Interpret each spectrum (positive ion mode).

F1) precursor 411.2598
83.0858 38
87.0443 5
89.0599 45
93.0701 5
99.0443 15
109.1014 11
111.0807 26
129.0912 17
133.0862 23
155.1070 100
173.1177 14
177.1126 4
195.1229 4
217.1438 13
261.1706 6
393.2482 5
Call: Ion formula probably C19H39O9+. Another ion of the same compound would help confirm this. (p = 0.82). RT = 5.6 min

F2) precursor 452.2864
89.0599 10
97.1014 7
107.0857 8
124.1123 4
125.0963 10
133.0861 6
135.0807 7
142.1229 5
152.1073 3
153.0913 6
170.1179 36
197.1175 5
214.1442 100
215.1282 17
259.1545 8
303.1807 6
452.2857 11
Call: The ion is best explained as C21H42NO9+. RT = 5.5 min

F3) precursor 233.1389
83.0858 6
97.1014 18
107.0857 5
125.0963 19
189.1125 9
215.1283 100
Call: Likely formula C11H20O5 ([M+H]+, ion C11H21O5+). (p = 0.99). RT = 5.5 min.
Structure candidates for C11H20O5 [M+H]+, most likely first: 9-(2-hydroxyethoxy)-9-oxononanoic acid, O=C(O)CCCCCCCC(=O)OCCO (in silico) 0.19 | none of these 0.81

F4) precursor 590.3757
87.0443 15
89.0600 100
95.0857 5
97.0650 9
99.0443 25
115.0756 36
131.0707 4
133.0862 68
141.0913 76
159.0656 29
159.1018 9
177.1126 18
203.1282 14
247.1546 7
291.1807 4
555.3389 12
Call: Likely formula C26H52O13 ([M+NH4]+, ion C26H56NO13+). (p = 0.95). RT = 5.5 min

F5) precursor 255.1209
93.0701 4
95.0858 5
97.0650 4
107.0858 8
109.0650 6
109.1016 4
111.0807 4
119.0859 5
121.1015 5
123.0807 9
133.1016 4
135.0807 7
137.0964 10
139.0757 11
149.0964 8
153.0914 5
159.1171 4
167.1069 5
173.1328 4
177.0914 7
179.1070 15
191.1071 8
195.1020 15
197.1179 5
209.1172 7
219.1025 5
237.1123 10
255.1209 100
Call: Likely formula C11H20O5 ([M+Na]+, ion C11H20NaO5+). Another ion of the same compound would help confirm this. (p = 0.92). RT = 5.5 min

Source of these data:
Source given for the study: environmental samples
Mass spectrometer: Q Exactive
Preparation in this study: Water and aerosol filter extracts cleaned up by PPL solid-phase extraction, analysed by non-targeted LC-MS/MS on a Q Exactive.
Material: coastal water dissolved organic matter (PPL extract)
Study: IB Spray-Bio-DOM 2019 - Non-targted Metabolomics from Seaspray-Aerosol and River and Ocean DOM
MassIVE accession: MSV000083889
